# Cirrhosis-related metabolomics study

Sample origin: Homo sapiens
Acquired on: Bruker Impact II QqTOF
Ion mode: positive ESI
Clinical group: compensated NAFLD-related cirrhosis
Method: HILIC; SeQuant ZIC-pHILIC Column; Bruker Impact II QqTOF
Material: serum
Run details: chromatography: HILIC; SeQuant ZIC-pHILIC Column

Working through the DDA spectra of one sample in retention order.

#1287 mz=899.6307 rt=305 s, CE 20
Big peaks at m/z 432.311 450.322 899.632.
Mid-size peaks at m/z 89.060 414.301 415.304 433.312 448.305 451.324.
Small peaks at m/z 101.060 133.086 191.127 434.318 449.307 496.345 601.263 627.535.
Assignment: Tentative composition C52H87N2O10+.

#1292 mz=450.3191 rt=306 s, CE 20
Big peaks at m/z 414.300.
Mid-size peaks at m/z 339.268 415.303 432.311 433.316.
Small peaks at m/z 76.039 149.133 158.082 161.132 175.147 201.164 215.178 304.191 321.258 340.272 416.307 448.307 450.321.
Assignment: Neutral losses: H2O (water) to 432.311, H4O2 (two waters) to 414.300. Level 2: Glycoursodeoxycholic acid | C26H43NO5 | [M+H]+ | CC(CCC(=O)NCC(=O)O)C1CCC2C3C(O)CC4CC(O)CCC4(C)C3CCC12C Alternative with the same formula: Glycohyodeoxycholic acid (CC(CCC(=O)NCC(=O)O)C1CCC2C3CC(O)C4CC(O)CCC4(C)C3CCC12C).

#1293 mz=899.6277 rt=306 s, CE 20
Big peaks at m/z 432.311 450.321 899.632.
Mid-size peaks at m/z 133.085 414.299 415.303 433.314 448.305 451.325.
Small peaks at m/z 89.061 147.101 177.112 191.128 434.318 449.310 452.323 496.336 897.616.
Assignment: Peaks explained: 432.311 C26H42NO4+, 414.299 C26H40NO3+, 191.128 C9H19O4+, 147.101 C7H15O3+. Tentative composition C52H87N2O10+.

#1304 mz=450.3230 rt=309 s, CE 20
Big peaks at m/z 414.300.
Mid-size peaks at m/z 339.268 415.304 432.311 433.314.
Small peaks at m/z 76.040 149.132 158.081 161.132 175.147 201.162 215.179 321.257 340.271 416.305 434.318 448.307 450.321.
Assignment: Putatively Glycoursodeoxycholic acid (C26H43NO5, [M+H]+): CC(CCC(=O)NCC(=O)O)C1CCC2C3C(O)CC4CC(O)CCC4(C)C3CCC12C Alternative with the same formula: Glycohyodeoxycholic acid (CC(CCC(=O)NCC(=O)O)C1CCC2C3CC(O)C4CC(O)CCC4(C)C3CCC12C). Possibly an in-source product of 1293.

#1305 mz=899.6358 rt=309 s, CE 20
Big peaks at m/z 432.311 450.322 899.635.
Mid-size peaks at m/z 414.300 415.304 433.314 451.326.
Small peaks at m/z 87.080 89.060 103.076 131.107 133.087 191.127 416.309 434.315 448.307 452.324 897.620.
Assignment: Fragments: 450.322 C26H44NO5+, 448.307 C26H42NO5+, 432.311 C26H42NO4+, 414.300 C26H40NO3+. Tentative composition C52H87N2O10+.

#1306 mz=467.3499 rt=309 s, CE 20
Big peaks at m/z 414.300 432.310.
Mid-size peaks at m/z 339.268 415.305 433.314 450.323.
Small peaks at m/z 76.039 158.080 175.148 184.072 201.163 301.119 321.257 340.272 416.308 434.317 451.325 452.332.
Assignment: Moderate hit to Glycoursodeoxycholic acid, CC(CCC(=O)NCC(=O)O)C1CCC2C3C(O)CC4CC(O)CCC4(C)C3CCC12C; C26H43NO5 as [M+NH4]+. The formula is firmer than the structure.

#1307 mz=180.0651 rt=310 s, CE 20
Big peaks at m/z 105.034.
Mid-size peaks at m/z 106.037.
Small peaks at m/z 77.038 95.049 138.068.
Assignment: The ion is C9H10NO3+.

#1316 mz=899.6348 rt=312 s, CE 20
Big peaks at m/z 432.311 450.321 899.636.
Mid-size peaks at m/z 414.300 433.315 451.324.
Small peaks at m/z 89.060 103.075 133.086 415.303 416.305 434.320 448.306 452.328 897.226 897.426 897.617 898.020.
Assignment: Tentative composition C52H87N2O10+.

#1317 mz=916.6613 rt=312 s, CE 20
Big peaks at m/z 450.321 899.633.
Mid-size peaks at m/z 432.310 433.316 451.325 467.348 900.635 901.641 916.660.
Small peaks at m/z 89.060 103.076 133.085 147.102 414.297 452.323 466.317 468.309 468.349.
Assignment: The ion is C52H90N3O10+. This ion alone may not settle the call.

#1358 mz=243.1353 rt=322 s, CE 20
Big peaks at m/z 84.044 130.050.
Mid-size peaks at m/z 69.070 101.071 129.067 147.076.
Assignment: Fragment formulas: 130.050 C5H8NO3+, 84.044 C4H6NO+. The ion is C11H19N2O4+.

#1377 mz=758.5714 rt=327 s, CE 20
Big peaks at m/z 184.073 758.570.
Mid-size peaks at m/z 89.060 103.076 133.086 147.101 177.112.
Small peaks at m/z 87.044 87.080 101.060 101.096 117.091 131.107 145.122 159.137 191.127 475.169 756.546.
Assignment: C42H81NO8P+; most likely C42H80NO8P as [M+H]+. No structure assigned.

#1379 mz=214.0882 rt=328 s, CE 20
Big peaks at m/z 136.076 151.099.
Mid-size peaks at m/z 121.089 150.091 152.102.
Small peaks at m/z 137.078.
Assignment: Assigned ions: 150.091 C9H12NO+, 136.076 C8H10NO+. C10H16NO2S+; most likely C10H15NO2S as [M+H]+. No structure assigned. Likely class: Pyridines and derivatives.
Possible structures for C10H15NO2S [M+H]+ (probability): 4-methoxy-3,5-dimethyl-2-(methylsulfinylmethyl)pyridine, COc1c(C)cnc(CS(C)=O)c1C, p=45%; other, p=55%

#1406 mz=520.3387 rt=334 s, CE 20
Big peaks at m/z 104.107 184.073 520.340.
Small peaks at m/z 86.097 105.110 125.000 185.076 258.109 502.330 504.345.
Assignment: Assigned ions: 184.073 C5H15NO4P+, 104.107 C5H14NO+. LPC 18:2, C26H50NO7P, [M+H]+; lysophosphatidylcholine by its class-specific fragments.

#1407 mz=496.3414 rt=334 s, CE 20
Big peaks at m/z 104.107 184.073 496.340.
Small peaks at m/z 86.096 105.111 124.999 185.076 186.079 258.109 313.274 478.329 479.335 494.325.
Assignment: Lipid: LPC 16:0 (C24H50NO7P, [M+H]+).

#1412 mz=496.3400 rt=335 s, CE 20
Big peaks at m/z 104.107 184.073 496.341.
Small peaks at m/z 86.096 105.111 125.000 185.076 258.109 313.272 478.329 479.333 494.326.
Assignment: [M+H]+ of LPC 16:0, C24H50NO7P (rule-based lipid annotation).

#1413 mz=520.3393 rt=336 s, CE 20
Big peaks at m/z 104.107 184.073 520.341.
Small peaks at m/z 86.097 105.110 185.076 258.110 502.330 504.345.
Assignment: Fragments: 184.073 C5H15NO4P+, 104.107 C5H14NO+. [M+H]+ of LPC 18:2, C26H50NO7P (rule-based lipid annotation).

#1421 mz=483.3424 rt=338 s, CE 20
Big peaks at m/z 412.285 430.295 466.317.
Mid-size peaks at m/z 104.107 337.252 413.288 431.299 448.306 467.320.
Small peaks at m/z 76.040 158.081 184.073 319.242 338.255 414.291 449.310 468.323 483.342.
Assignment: The ion is C26H47N2O6+. Likely class: Steroids and steroid derivatives.

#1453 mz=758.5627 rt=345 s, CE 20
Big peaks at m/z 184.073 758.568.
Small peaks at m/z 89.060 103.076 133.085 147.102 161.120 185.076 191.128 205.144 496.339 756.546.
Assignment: Peaks explained: 184.073 C5H15NO4P+, 103.076 C5H11O2+. [M+H]+ of PC 34:2, C42H80NO8P.

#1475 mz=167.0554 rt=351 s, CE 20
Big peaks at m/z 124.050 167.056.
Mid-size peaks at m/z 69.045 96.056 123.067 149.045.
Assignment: The ion is C6H7N4O2+.

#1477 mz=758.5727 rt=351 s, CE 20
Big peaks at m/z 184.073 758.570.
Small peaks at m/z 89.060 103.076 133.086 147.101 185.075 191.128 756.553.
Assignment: Assigned ions: 184.073 C5H15NO4P+, 103.076 C5H11O2+. [M+H]+ of PC 34:2, C42H80NO8P.

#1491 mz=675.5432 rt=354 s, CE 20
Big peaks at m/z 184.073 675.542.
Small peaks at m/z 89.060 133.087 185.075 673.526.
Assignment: Fragments are those of a sphingomyelin. Mass fits SM 32:1;O2, C37H75N2O6P, as [M+H]+.

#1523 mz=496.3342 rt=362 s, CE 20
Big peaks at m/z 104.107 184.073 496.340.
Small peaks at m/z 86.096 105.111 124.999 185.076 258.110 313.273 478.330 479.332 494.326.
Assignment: The ion is C24H51NO7P+. Likely class: Glycerophospholipids.

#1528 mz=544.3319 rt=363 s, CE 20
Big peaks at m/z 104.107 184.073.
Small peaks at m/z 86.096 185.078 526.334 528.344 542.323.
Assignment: Peaks explained: 526.334 C28H49NO6P+, 184.073 C5H15NO4P+, 104.107 C5H14NO+, 86.096 C5H12N+. [M+H]+ of LPC 20:4, C28H50NO7P.

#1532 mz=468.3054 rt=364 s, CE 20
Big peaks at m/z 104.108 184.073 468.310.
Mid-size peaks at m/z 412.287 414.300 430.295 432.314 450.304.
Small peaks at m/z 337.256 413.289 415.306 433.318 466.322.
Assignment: Level 3: LPC 14:0 | C22H46NO7P | [M+H]+.

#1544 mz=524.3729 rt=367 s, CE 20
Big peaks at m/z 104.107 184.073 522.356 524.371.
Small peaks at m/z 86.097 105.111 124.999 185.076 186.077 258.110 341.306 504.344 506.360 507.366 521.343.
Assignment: Level 3: LPC 18:0 | C26H54NO7P | [M+H]+.

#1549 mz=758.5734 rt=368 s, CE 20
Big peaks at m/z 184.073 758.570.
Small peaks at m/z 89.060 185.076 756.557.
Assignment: [M+H]+ of PC 34:2, C42H80NO8P.

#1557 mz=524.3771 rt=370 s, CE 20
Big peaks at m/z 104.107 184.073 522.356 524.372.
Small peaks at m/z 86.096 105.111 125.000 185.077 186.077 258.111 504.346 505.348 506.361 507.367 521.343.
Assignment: The ion is C26H55NO7P+.

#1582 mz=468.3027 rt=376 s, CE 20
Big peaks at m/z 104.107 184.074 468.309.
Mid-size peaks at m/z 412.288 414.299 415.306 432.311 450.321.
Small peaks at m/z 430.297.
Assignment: Assigned ions: 430.297 C19H45NO7P+, 414.299 C19H45NO6P+, 184.074 C5H15NO4P+, 104.107 C5H14NO+. The ion is C22H47NO7P+. Likely class: Glycerophospholipids.

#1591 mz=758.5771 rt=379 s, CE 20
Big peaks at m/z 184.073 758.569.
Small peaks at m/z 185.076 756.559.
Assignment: [M+H]+ of PC 34:2, C42H80NO8P.
